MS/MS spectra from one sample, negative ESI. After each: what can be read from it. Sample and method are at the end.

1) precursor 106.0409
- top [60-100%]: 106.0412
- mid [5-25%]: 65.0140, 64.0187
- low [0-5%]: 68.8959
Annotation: Likely formula C5H5N3 ([M-H]-, ion C5H4N3-). Retention 753 s. CE 40.
Fragment ions: 64.0187 C4H2N- (CH2N2 lost) | 65.0140 C3HN2- (C2H3N lost) | 106.0412 C5H4N3- (precursor)

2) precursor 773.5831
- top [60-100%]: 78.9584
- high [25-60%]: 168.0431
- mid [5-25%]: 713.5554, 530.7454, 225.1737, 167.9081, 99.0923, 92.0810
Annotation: Likely formula C41H81N2O6P ([M+HCOO]-, ion C42H82N2O8P-). Retention 758 s. CE 40.
Fragment ions: 78.9584 O3P- | 99.0923 C5H11N2- | 168.0431 C4H11NO4P-

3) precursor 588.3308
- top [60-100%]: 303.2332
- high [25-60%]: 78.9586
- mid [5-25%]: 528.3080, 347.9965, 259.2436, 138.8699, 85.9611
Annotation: [M+HCOO]- of LPC 20:4, C28H50NO7P (rule-based lipid annotation). Double-bond position and branching are not determined. Retention 760 s. CE 40.
Fragment ions: 78.9586 O3P- | 259.2436 C19H31- | 303.2332 C20H31O2-

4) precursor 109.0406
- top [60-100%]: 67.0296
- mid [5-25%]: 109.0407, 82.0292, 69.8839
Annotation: Likely formula C5H6N2O ([M-H]-, ion C5H5N2O-). Retention 761 s. CE 40.
Fragment ions: 67.0296 C3H3N2- (C2H2O lost) | 82.0292 C4H4NO- (HCN lost) | 109.0407 C5H5N2O- (precursor)
Chance of each structure for C5H6N2O [M-H]-: 10% 1-Acetylimidazole, CC(=O)n1ccnc1 | 90% none of these

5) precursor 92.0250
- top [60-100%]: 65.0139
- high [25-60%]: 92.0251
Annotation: Likely formula C4H3N3 ([M-H]-, ion C4H2N3-). Class: Organonitrogen compounds. Retention 765 s. CE 40.
Fragment ions: 65.0139 C3HN2- (HCN lost) | 92.0251 C4H2N3- (precursor)
Chance of each structure for C4H3N3 [M-H]-: 29% 2-(aminomethylidene)propanedinitrile, N#CC(C#N)=CN | 5% 2-aminobut-2-enedinitrile, N#CC=C(N)C#N | 4% 1H-pyrazole-4-carbonitrile, N#Cc1cn[nH]c1 | 62% none of these

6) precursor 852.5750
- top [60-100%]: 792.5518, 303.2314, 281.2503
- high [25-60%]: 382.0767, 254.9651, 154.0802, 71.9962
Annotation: Head-group and chain ions give phosphatidylcholine: PC 18:1_20:4, C46H82NO8P, [M+HCOO]-. Chain lengths come from the fragments; sn-positions and double-bond positions are open. Retention 767 s. CE 40.

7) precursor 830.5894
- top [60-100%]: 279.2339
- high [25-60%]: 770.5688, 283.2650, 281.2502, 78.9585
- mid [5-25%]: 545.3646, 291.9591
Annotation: PC 36:2, C44H84NO8P, [M+HCOO]-; phosphatidylcholine by its class-specific fragments. Retention 769 s. CE 40.
Fragment ions: 78.9585 O3P- | 279.2339 C18H31O2- | 283.2650 C18H35O2- | 770.5688 C43H81NO8P- (C2H4O2 lost)

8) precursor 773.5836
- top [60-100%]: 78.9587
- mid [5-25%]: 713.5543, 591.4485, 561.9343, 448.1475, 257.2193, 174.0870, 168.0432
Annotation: Likely formula C41H81N2O6P ([M+HCOO]-, ion C42H82N2O8P-). Retention 771 s. CE 40.
Fragment ions: 78.9587 O3P- | 168.0432 C4H11NO4P-

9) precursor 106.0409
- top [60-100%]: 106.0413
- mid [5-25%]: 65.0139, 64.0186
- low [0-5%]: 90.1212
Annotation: Likely formula C5H5N3 ([M-H]-, ion C5H4N3-). Retention 774 s. CE 40.
Fragment ions: 64.0186 C4H2N- (CH2N2 lost) | 65.0139 C3HN2- (C2H3N lost) | 106.0413 C5H4N3- (precursor)

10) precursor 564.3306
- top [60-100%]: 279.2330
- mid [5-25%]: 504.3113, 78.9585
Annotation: LPC 18:2, C26H50NO7P, [M+HCOO]-; lysophosphatidylcholine by its class-specific fragments. The chain is known only by its carbons and double bonds. Retention 782 s. CE 40.
Fragment ions: 78.9585 O3P- | 279.2330 C18H31O2-

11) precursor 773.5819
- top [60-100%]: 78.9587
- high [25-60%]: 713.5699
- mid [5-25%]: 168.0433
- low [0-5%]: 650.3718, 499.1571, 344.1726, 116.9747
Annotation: Likely formula C41H81N2O6P ([M+HCOO]-, ion C42H82N2O8P-). Class: Sphingolipids. Retention 783 s. CE 40.
Fragment ions: 78.9587 O3P- | 168.0433 C4H11NO4P-

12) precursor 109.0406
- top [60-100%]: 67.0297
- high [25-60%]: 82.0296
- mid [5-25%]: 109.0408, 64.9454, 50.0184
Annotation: Likely formula C5H6N2O ([M-H]-, ion C5H5N2O-). Retention 783 s. CE 40.
Fragment ions: 67.0297 C3H3N2- (C2H2O lost) | 82.0296 C4H4NO- (HCN lost) | 109.0408 C5H5N2O- (precursor)
Chance of each structure for C5H6N2O [M-H]-: 43% N-[(Z)-2-cyanoethenyl]acetamide, CC(=O)NC=CC#N | 8% N-(1-cyanoethenyl)acetamide, C=C(C#N)NC(C)=O | 49% none of these

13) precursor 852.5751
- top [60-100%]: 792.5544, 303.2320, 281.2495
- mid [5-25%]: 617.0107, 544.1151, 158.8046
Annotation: Head-group and chain ions give phosphatidylcholine: PC 18:1_20:4, C46H82NO8P, [M+HCOO]-. Retention 784 s. CE 40.
Fragment ions: 281.2495 C18H33O2- | 792.5544 C45H79NO8P- (C2H4O2 lost)

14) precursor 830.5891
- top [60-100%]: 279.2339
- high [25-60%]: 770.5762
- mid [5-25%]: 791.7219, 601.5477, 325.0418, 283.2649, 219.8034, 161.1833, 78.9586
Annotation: Likely formula C44H84NO8P ([M+HCOO]-, ion C45H85NO10P-). Class: Glycerophospholipids. Retention 784 s. CE 40.
Fragment ions: 78.9586 O3P- | 279.2339 C18H31O2- | 283.2649 C18H35O2-

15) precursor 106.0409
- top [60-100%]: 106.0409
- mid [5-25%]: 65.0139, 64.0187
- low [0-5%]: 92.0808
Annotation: Likely formula C5H5N3 ([M-H]-, ion C5H4N3-). Retention 785 s. CE 40.
Fragment ions: 64.0187 C4H2N- (CH2N2 lost) | 65.0139 C3HN2- (C2H3N lost) | 106.0409 C5H4N3- (precursor)
Chance of each structure for C5H5N3 [M-H]-: 6% 2-(1-aminoethylidene)propanedinitrile, CC(N)=C(C#N)C#N | 5% CC(CC#N)=NC#N (in silico) | 89% none of these

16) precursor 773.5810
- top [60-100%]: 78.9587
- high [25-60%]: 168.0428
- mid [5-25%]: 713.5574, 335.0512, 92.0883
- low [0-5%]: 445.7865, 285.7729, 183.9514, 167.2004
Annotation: Likely formula C41H81N2O6P ([M+HCOO]-, ion C42H82N2O8P-). Class: Sphingolipids. Retention 793 s. CE 40.
Fragment ions: 78.9587 O3P- | 168.0428 C4H11NO4P-

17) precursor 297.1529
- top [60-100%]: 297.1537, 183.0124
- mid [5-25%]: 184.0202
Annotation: Likely formula C16H26O3S ([M-H]-, ion C16H25O3S-). Class: Benzene and substituted derivatives. Retention 794 s. CE 40.
Fragment ions: 183.0124 C8H7O3S- | 184.0202 C8H8O3S-• | 297.1537 C16H25O3S- (precursor)
Chance of each structure for C16H26O3S [M-H]-: 19% 4-decan-3-ylbenzenesulfonic acid, CCCCCCCC(CC)c1ccc(S(=O)(=O)O)cc1 | 7% 4-decan-2-ylbenzenesulfonic acid, CCCCCCCCC(C)c1ccc(S(=O)(=O)O)cc1 | 5% 4-decylbenzenesulfonic acid, CCCCCCCCCCc1ccc(S(=O)(=O)O)cc1 | 4% 4-decan-5-ylbenzenesulfonic acid, CCCCCC(CCCC)c1ccc(S(=O)(=O)O)cc1 | 4% C10-LAS, CCCCCCC(CCC)c1ccc(S(=O)(=O)O)cc1 | 61% none of these

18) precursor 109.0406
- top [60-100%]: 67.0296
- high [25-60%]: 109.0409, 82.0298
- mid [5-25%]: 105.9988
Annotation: Likely formula C5H6N2O ([M-H]-, ion C5H5N2O-). Retention 794 s. CE 40.
Fragment ions: 67.0296 C3H3N2- (C2H2O lost) | 82.0298 C4H4NO- (HCN lost) | 109.0409 C5H5N2O- (precursor)
Chance of each structure for C5H6N2O [M-H]-: 11% 1-Acetylimidazole, CC(=O)n1ccnc1 | 89% none of these

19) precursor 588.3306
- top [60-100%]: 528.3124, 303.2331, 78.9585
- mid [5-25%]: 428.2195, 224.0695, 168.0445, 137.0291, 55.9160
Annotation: Level 3: LPC 20:4 | C28H50NO7P | [M+HCOO]-. Retention 795 s. CE 40.
Fragment ions: 78.9585 O3P- | 224.0695 C7H15NO5P- | 303.2331 C20H31O2-

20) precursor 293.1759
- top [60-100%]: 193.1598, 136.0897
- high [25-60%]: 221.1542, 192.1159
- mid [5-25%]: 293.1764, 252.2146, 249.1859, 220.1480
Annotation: The ion is C17H25O4-. Retention 795 s. CE 40.
Fragment ions: 136.0897 C9H12O-• | 192.1159 C12H16O2-• | 193.1598 C13H21O- | 221.1542 C14H21O2- (C3H4O2 lost) | 249.1859 C16H25O2- (CO2 lost) | 293.1764 C17H25O4- (precursor)

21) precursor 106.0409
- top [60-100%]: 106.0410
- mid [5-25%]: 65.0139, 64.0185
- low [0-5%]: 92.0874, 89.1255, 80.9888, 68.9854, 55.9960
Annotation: Likely formula C5H5N3 ([M-H]-, ion C5H4N3-). Retention 796 s. CE 40.
Fragment ions: 64.0185 C4H2N- (CH2N2 lost) | 65.0139 C3HN2- (C2H3N lost) | 106.0410 C5H4N3- (precursor)
Chance of each structure for C5H5N3 [M-H]-: 6% 2-(1-aminoethylidene)propanedinitrile, CC(N)=C(C#N)C#N | 5% CC(CC#N)=NC#N (in silico) | 89% none of these

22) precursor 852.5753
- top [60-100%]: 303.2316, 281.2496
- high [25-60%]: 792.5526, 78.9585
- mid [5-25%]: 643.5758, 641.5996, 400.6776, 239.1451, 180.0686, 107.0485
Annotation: phosphatidylcholine; PC 18:1_20:4; C46H82NO8P; [M+HCOO]-. Chain lengths come from the fragments; sn-positions and double-bond positions are open. Retention 796 s. CE 40.
Fragment ions: 78.9585 O3P- | 239.1451 C17H19O- | 281.2496 C18H33O2-

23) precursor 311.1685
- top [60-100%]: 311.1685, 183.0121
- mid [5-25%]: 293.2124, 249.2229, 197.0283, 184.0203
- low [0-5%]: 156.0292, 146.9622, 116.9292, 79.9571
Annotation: Likely formula C17H28O3S ([M-H]-, ion C17H27O3S-). Class: Benzene and substituted derivatives. Retention 803 s. CE 40.
Fragment ions: 183.0121 C8H7O3S- | 184.0203 C8H8O3S-• | 197.0283 C9H9O3S- | 311.1685 C17H27O3S- (precursor)
Chance of each structure for C17H28O3S [M-H]-: 13% 4-undecan-3-ylbenzenesulfonic acid, CCCCCCCCC(CC)c1ccc(S(=O)(=O)O)cc1 | 11% 4-undecan-6-ylbenzenesulfonic acid, CCCCCC(CCCCC)c1ccc(S(=O)(=O)O)cc1 | 7% C11-LAS, CCCCCCC(CCCC)c1ccc(S(=O)(=O)O)cc1 | 7% 4-undecan-2-ylbenzenesulfonic acid, CCCCCCCCCC(C)c1ccc(S(=O)(=O)O)cc1 | 62% none of these

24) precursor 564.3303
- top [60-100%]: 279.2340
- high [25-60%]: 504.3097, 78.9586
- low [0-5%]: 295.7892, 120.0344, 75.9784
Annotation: Fragments are those of a lysophosphatidylcholine. Mass fits LPC 18:2, C26H50NO7P, as [M+HCOO]-. The chain is known only by its carbons and double bonds. Retention 803 s. CE 40.
Fragment ions: 78.9586 O3P- | 279.2340 C18H31O2- | 504.3097 C25H47NO7P- (C2H4O2 lost)

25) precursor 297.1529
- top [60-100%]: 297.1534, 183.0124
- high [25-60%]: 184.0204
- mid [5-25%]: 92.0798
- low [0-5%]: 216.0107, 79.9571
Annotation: Likely formula C16H26O3S ([M-H]-, ion C16H25O3S-). Class: Benzene and substituted derivatives. Retention 804 s. CE 40.
Fragment ions: 183.0124 C8H7O3S- | 184.0204 C8H8O3S-• | 297.1534 C16H25O3S- (precursor)
Chance of each structure for C16H26O3S [M-H]-: 18% 4-decan-3-ylbenzenesulfonic acid, CCCCCCCC(CC)c1ccc(S(=O)(=O)O)cc1 | 7% 4-decan-2-ylbenzenesulfonic acid, CCCCCCCCC(C)c1ccc(S(=O)(=O)O)cc1 | 5% 4-decylbenzenesulfonic acid, CCCCCCCCCCc1ccc(S(=O)(=O)O)cc1 | 4% 4-decan-5-ylbenzenesulfonic acid, CCCCCC(CCCC)c1ccc(S(=O)(=O)O)cc1 | 4% C10-LAS, CCCCCCC(CCC)c1ccc(S(=O)(=O)O)cc1 | 62% none of these

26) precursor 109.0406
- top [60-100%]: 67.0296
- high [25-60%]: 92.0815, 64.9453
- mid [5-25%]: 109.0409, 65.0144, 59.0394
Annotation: Likely formula C5H6N2O ([M-H]-, ion C5H5N2O-). Retention 805 s. CE 40.
Fragment ions: 65.0144 C3HN2- (C2H4O lost) | 67.0296 C3H3N2- (C2H2O lost) | 109.0409 C5H5N2O- (precursor)
Chance of each structure for C5H6N2O [M-H]-: 30% 1-Acetylimidazole, CC(=O)n1ccnc1 | 70% none of these

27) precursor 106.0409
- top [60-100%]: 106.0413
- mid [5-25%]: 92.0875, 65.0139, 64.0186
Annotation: Likely formula C5H5N3 ([M-H]-, ion C5H4N3-). Retention 807 s. CE 40.
Fragment ions: 64.0186 C4H2N- (CH2N2 lost) | 65.0139 C3HN2- (C2H3N lost) | 106.0413 C5H4N3- (precursor)
Chance of each structure for C5H5N3 [M-H]-: 6% 2-(1-aminoethylidene)propanedinitrile, CC(N)=C(C#N)C#N | 5% CC(CC#N)=NC#N (in silico) | 89% none of these

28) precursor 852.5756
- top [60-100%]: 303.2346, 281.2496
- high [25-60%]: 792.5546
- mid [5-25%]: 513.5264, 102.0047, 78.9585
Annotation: Head-group and chain ions give phosphatidylcholine: PC 18:1_20:4, C46H82NO8P, [M+HCOO]-. Chain lengths come from the fragments; sn-positions and double-bond positions are open. Retention 807 s. CE 40.
Fragment ions: 78.9585 O3P- | 281.2496 C18H33O2- | 513.5264 C33H69O3- | 792.5546 C45H79NO8P- (C2H4O2 lost)

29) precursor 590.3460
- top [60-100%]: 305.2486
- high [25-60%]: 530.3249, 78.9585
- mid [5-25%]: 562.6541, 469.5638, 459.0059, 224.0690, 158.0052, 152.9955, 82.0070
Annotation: Lipid: LPC 20:3 (C28H52NO7P, [M+HCOO]-). Retention 811 s. CE 40.
Fragment ions: 78.9585 O3P- | 152.9955 C3H6O5P- | 224.0690 C7H15NO5P- | 305.2486 C20H33O2- | 530.3249 C27H49NO7P- (C2H4O2 lost)

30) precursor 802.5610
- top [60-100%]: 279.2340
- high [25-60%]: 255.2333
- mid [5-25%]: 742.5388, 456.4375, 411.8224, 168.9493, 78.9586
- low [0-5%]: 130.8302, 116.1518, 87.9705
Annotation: PC 16:0_18:2, C42H80NO8P, [M+HCOO]-; phosphatidylcholine by its class-specific fragments. Double-bond positions are not determined. Retention 812 s. CE 40.
Fragment ions: 78.9586 O3P- | 255.2333 C16H31O2- | 279.2340 C18H31O2- | 742.5388 C41H77NO8P- (C2H4O2 lost)

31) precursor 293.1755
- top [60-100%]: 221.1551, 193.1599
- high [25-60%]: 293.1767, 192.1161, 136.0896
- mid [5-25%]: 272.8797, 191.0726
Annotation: The ion is C17H25O4-. Retention 814 s. CE 40.
Fragment ions: 136.0896 C9H12O-• | 192.1161 C12H16O2-• | 193.1599 C13H21O- | 221.1551 C14H21O2- (C3H4O2 lost) | 293.1767 C17H25O4- (precursor)

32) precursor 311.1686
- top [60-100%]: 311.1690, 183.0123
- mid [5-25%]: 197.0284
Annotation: Likely formula C17H28O3S ([M-H]-, ion C17H27O3S-). Class: Benzene and substituted derivatives. Retention 814 s. CE 40.
Fragment ions: 183.0123 C8H7O3S- | 197.0284 C9H9O3S- | 311.1690 C17H27O3S- (precursor)
Chance of each structure for C17H28O3S [M-H]-: 13% 4-undecan-3-ylbenzenesulfonic acid, CCCCCCCCC(CC)c1ccc(S(=O)(=O)O)cc1 | 11% 4-undecan-6-ylbenzenesulfonic acid, CCCCCC(CCCCC)c1ccc(S(=O)(=O)O)cc1 | 7% C11-LAS, CCCCCCC(CCCC)c1ccc(S(=O)(=O)O)cc1 | 7% 4-undecan-2-ylbenzenesulfonic acid, CCCCCCCCCC(C)c1ccc(S(=O)(=O)O)cc1 | 62% none of these

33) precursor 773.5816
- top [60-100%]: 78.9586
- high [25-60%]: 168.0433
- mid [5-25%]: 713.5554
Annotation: Likely formula C41H81N2O6P ([M+HCOO]-, ion C42H82N2O8P-). Class: Sphingolipids. Retention 815 s. CE 40.
Fragment ions: 78.9586 O3P- | 168.0433 C4H11NO4P-

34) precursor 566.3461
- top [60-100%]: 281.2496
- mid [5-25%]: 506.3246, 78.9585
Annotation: [M+HCOO]- of LPC 18:1, C26H52NO7P (rule-based lipid annotation). Retention 815 s. CE 40.
Fragment ions: 78.9585 O3P- | 281.2496 C18H33O2- | 506.3246 C25H49NO7P- (C2H4O2 lost)

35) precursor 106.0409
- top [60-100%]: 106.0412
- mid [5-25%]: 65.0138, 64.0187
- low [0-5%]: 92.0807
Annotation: Likely formula C5H5N3 ([M-H]-, ion C5H4N3-). Retention 818 s. CE 40.
Fragment ions: 64.0187 C4H2N- (CH2N2 lost) | 65.0138 C3HN2- (C2H3N lost) | 106.0412 C5H4N3- (precursor)
Chance of each structure for C5H5N3 [M-H]-: 6% 2-(1-aminoethylidene)propanedinitrile, CC(N)=C(C#N)C#N | 5% CC(CC#N)=NC#N (in silico) | 89% none of these

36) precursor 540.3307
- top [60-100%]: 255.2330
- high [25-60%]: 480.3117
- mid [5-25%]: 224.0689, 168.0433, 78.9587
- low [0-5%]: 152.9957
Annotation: lysophosphatidylcholine; LPC 16:0; C24H50NO7P; [M+HCOO]-. The spectrum gives chain length, not branching or attachment site. Retention 824 s. CE 40.
Fragment ions: 78.9587 O3P- | 168.0433 C4H11NO4P- | 224.0689 C7H15NO5P- | 255.2330 C16H31O2-

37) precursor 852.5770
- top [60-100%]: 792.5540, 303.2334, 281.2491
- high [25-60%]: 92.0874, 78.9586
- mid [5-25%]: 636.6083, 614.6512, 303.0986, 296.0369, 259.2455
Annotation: Lipid: PC 18:1_20:4 (C46H82NO8P, [M+HCOO]-). Double-bond positions are not determined. Retention 825 s. CE 40.
Fragment ions: 78.9586 O3P- | 281.2491 C18H33O2- | 303.2334 C20H31O2- | 636.6083 C44H78NO- | 792.5540 C45H79NO8P- (C2H4O2 lost)

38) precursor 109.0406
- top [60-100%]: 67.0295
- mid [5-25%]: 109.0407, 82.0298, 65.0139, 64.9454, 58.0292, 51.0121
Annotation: Likely formula C5H6N2O ([M-H]-, ion C5H5N2O-). Retention 827 s. CE 40.
Fragment ions: 65.0139 C3HN2- (C2H4O lost) | 67.0295 C3H3N2- (C2H2O lost) | 82.0298 C4H4NO- (HCN lost) | 109.0407 C5H5N2O- (precursor)
Chance of each structure for C5H6N2O [M-H]-: 33% N-[(Z)-2-cyanoethenyl]acetamide, CC(=O)NC=CC#N | 12% N-(1-cyanoethenyl)acetamide, C=C(C#N)NC(C)=O | 4% 1-Acetylimidazole, CC(=O)n1ccnc1 | 51% none of these

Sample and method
Sample origin: Canis lupus familiaris
Mass spectrometer: Thermo Q Exactive Orbitrap
Material: serum
Sample: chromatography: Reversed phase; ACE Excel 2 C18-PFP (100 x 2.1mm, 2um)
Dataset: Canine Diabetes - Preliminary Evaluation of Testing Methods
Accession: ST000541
